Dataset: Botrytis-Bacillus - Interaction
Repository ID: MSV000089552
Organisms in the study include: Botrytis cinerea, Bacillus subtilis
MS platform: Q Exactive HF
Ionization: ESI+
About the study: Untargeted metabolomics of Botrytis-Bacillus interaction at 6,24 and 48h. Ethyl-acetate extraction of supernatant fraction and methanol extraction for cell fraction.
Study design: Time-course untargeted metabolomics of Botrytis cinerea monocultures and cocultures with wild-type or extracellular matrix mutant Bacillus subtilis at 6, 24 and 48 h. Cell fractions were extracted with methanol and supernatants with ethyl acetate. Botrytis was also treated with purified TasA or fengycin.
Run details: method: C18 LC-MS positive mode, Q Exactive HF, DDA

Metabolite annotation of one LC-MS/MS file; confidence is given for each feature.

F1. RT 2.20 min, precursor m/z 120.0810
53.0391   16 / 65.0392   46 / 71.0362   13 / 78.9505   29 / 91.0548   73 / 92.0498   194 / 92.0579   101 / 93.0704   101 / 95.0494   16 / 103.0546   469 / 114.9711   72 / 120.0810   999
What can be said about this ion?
The ion is C8H10N+. Estimated probability 1.00.
Peaks:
  65.0392 C5H5+ loss of C3H5N
  91.0548 C7H7+ loss of CH3N
  92.0498 C6H6N+ loss of C2H4
  93.0704 C7H9+ loss of HCN
  103.0546 C8H7+ loss of NH3
  120.0810 precursor

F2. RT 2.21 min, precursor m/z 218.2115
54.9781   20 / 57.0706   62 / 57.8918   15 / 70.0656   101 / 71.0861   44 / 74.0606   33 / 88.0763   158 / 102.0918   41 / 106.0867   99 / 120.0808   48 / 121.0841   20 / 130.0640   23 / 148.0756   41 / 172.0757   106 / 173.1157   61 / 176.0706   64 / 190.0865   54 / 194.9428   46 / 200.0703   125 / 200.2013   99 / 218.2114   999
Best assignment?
The ion is C12H28NO2+. Estimated probability 1.00.
Peaks:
  57.0706 C4H9+
  71.0861 C5H11+
  200.2013 C12H26NO+ loss of H2O
  218.2114 precursor

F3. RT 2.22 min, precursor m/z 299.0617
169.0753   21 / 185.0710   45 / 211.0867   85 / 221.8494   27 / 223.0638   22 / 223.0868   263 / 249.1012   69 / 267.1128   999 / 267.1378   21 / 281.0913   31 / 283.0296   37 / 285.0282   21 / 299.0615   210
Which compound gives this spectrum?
Unknown.

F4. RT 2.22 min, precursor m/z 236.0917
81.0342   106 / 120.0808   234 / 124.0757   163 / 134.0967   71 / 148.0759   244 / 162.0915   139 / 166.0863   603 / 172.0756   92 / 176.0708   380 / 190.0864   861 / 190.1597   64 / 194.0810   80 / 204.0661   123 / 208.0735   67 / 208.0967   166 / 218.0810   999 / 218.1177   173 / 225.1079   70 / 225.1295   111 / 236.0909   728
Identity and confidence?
Ion C12H14NO4+, likely [M+H]+ of C12H13NO4; structure open. Estimated probability 0.85.
Structure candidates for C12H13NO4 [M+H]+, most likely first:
  2-(2-oxopropanoylamino)-3-phenylpropanoic acid, CC(=O)C(=O)NC(Cc1ccccc1)C(=O)O: 0.26
  something else: 0.74
Peaks:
  81.0342 C5H5O+
  120.0808 C8H10N+
  124.0757 C7H10NO+
  134.0967 C9H12N+
  148.0759 C9H10NO+ loss of C3H4O3
  162.0915 C10H12NO+ loss of C2H2O3
  166.0863 C9H12NO2+ loss of C3H2O2
  172.0756 C11H10NO+ loss of CH2O2 + H2O
  176.0708 C10H10NO2+ loss of C2H4O2
  190.0864 C11H12NO2+ loss of CH2O2
  194.0810 C10H12NO3+ loss of C2H2O
  204.0661 C11H10NO3+ loss of CH4O
  208.0967 C11H14NO3+ loss of CO
  218.0810 C12H12NO3+ loss of H2O
  236.0909 precursor

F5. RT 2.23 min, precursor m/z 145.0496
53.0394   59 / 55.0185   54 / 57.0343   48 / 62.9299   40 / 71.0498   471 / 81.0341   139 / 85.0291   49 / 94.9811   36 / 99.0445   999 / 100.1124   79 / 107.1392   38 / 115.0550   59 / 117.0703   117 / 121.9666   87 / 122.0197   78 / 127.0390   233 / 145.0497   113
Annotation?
The ion is C6H9O4+. Estimated probability 1.00.
Peaks:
  53.0394 C4H5+ loss of C2H4O4
  55.0185 C3H3O+ loss of C3H6O3
  57.0343 C3H5O+ loss of C3H4O3
  71.0498 C4H7O+ loss of C2H2O3
  81.0341 C5H5O+ loss of CH2O2 + H2O
  85.0291 C4H5O2+ loss of C2H4O2
  99.0445 C5H7O2+ loss of CH2O2
  127.0390 C6H7O3+ loss of H2O
  145.0497 precursor

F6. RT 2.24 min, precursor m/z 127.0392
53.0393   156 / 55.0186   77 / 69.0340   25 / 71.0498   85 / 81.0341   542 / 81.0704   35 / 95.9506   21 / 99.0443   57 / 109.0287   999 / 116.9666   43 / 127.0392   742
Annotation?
The ion is C6H7O3+. Estimated probability 1.00.
Peaks:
  53.0393 C4H5+ loss of C2H2O3
  55.0186 C3H3O+ loss of C3H4O2
  71.0498 C4H7O+ loss of C2O2
  81.0341 C5H5O+ loss of CH2O2
  99.0443 C5H7O2+ loss of CO
  109.0287 C6H5O2+ loss of H2O
  127.0392 precursor

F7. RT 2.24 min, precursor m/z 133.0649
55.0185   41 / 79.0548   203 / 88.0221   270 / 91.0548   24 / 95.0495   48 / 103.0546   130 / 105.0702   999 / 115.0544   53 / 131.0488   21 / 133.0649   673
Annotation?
The ion is C9H9O+. Estimated probability 1.00.
Peaks:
  55.0185 C3H3O+ loss of C6H6
  79.0548 C6H7+ loss of C3H2O
  95.0495 C6H7O+ loss of C3H2
  103.0546 C8H7+ loss of CH2O
  105.0702 C8H9+ loss of CO
  115.0544 C9H7+ loss of H2O
  133.0649 precursor

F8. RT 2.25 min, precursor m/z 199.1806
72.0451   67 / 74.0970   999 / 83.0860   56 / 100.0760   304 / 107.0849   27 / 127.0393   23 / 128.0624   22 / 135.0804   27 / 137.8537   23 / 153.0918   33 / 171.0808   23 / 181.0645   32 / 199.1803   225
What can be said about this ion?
Ion C11H23N2O+, likely [M+H]+ of C11H22N2O; structure open. Likely class: Organic carbonic acids and derivatives. Estimated probability 0.94.
Structure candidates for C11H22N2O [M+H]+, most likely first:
  3-cyclohexyl-1,1-diethylurea, CCN(CC)C(=O)NC1CCCCC1: 0.20
  something else: 0.80
Peaks:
  72.0451 C3H6NO+
  74.0970 C4H12N+
  83.0860 C6H11+
  100.0760 C5H10NO+ loss of C6H13N
  199.1803 precursor

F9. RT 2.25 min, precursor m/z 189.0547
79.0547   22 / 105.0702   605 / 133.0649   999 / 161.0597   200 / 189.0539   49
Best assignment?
The ion is C11H9O3+. Estimated probability 1.00.
Peaks:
  105.0702 C8H9+ loss of C3O3
  133.0649 C9H9O+ loss of C2O2
  161.0597 C10H9O2+ loss of CO
  189.0539 precursor

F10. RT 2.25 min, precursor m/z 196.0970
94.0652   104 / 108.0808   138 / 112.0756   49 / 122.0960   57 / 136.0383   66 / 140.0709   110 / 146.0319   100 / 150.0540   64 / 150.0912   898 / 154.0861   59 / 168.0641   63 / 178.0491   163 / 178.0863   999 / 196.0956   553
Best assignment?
Unknown.

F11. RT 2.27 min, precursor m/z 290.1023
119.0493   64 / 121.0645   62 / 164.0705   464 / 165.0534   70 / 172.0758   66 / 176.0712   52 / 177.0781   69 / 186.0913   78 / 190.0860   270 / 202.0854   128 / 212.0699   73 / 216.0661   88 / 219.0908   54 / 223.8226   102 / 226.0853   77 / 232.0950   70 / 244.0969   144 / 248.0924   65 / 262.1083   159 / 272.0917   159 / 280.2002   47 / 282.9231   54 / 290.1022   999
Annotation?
The ion is C15H16NO5+. Estimated probability 1.00.
Peaks:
  119.0493 C8H7O+
  121.0645 C8H9O+
  164.0705 C9H10NO2+
  172.0758 C11H10NO+
  176.0712 C10H10NO2+
  177.0781 C10H11NO2+•
  186.0913 C12H12NO+
  190.0860 C11H12NO2+
  216.0661 C12H10NO3+ loss of C3H6O2
  244.0969 C14H14NO3+ loss of CH2O2
  248.0924 C13H14NO4+ loss of C2H2O
  262.1083 C14H16NO4+ loss of CO
  272.0917 C15H14NO4+ loss of H2O
  290.1022 precursor

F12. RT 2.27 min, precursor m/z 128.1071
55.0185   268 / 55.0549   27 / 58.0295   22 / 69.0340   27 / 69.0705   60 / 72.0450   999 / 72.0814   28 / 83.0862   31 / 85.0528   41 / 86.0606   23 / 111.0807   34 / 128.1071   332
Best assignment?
The ion is C7H14NO+. Likely class: Carboxylic acids and derivatives. Possibly formed in the source. Estimated probability 1.00.
Peaks:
  55.0185 C3H3O+ loss of C4H11N
  69.0705 C5H9+ loss of C2H5NO
  72.0450 C3H6NO+ loss of C4H8
  128.1071 precursor

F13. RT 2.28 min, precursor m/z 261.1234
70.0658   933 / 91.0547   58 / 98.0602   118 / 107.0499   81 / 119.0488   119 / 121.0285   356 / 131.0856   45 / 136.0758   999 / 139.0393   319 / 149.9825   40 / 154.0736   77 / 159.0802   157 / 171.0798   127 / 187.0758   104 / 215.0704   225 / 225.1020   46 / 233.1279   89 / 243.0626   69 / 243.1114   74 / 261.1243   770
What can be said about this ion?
The ion is C14H17N2O3+. Likely class: Carboxylic acids and derivatives. Estimated probability 1.00.
Peaks:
  70.0658 C4H8N+
  91.0547 C7H7+
  98.0602 C5H8NO+
  107.0499 C7H7O+
  119.0488 C8H7O+
  121.0285 C7H5O2+
  131.0856 C10H11+
  136.0758 C8H10NO+
  139.0393 C7H7O3+
  159.0802 C11H11O+
  171.0798 C12H11O+ loss of C2H6N2O2
  187.0758 C12H11O2+ loss of C2H6N2O
  215.0704 C13H11O3+ loss of CH6N2
  225.1020 C14H13N2O+ loss of 2 H2O
  261.1243 precursor

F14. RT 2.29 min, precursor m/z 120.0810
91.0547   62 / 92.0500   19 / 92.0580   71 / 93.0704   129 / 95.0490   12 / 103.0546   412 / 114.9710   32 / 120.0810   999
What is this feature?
The ion is C8H10N+. Likely class: Organonitrogen compounds. Possibly formed in the source. Estimated probability 1.00.
Peaks:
  91.0547 C7H7+ loss of CH3N
  92.0500 C6H6N+ loss of C2H4
  93.0704 C7H9+ loss of HCN
  103.0546 C8H7+ loss of NH3
  120.0810 precursor

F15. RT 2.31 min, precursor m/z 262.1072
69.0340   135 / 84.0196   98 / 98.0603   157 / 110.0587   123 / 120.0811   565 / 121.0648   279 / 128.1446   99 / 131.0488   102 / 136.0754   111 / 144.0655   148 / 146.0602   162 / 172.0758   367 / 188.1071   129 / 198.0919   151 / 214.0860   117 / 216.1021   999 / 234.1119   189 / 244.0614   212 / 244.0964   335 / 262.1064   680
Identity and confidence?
The ion is C14H16NO4+. Estimated probability 1.00.
Peaks:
  69.0340 C4H5O+
  98.0603 C5H8NO+
  120.0811 C8H10N+
  121.0648 C8H9O+
  131.0488 C9H7O+
  136.0754 C8H10NO+
  144.0655 C6H10NO3+
  146.0602 C9H8NO+
  172.0758 C11H10NO+ loss of C3H6O3
  188.1071 C12H14NO+ loss of C2H2O3
  198.0919 C13H12NO+ loss of CH2O2 + H2O
  214.0860 C13H12NO2+ loss of CH4O2
  216.1021 C13H14NO2+ loss of CH2O2
  244.0964 C14H14NO3+ loss of H2O
  262.1064 precursor

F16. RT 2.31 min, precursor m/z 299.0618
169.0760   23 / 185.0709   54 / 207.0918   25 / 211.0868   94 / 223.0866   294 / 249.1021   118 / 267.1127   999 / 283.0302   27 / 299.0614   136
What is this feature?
No annotation.

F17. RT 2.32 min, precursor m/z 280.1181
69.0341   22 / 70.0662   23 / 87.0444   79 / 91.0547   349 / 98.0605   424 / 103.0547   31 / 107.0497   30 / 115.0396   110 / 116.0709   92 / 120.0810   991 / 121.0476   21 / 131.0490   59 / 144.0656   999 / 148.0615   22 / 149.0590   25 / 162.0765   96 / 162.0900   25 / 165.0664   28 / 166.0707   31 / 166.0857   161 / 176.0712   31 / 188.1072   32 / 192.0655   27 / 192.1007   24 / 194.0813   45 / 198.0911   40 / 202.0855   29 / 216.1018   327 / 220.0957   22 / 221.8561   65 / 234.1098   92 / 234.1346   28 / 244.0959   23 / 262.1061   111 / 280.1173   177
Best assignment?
Ion C14H18NO5+, likely [M+H]+ of C14H17NO5; structure open. Likely class: Carboxylic acids and derivatives. Estimated probability 0.99.
Structure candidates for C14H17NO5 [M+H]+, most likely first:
  2-[(2-phenylacetyl)amino]hexanedioic acid, O=C(O)CCCC(NC(=O)Cc1ccccc1)C(=O)O: 0.17
  5-[[(1S)-1-carboxy-2-phenylethyl]amino]-5-oxopentanoic acid, O=C(O)CCCC(=O)NC(Cc1ccccc1)C(=O)O: 0.03
  something else: 0.80
Peaks:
  87.0444 C4H7O2+
  91.0547 C7H7+
  98.0605 C5H8NO+
  115.0396 C5H7O3+
  116.0709 C5H10NO2+
  120.0810 C8H10N+
  131.0490 C9H7O+
  144.0656 C6H10NO3+
  162.0765 C6H12NO4+
  166.0857 C9H12NO2+
  194.0813 C10H12NO3+ loss of C4H6O2
  198.0911 C13H12NO+ loss of CH6O4
  216.1018 C13H14NO2+ loss of CH2O2 + H2O
  280.1173 precursor

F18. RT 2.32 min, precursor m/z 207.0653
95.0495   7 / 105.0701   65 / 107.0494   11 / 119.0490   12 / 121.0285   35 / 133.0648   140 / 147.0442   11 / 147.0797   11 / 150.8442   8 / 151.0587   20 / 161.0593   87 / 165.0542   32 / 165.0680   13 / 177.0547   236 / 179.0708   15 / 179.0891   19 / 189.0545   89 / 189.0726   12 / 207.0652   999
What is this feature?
The ion is C11H11O4+. Estimated probability 1.00.
Peaks:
  105.0701 C8H9+
  107.0494 C7H7O+
  119.0490 C8H7O+ loss of C3H4O3
  121.0285 C7H5O2+ loss of C4H6O2
  133.0648 C9H9O+ loss of C2H2O3
  147.0442 C9H7O2+ loss of C2H4O2
  161.0593 C10H9O2+ loss of CH2O2
  165.0542 C9H9O3+ loss of C2H2O
  177.0547 C10H9O3+ loss of CH2O
  179.0708 C10H11O3+ loss of CO
  189.0545 C11H9O3+ loss of H2O
  207.0652 precursor
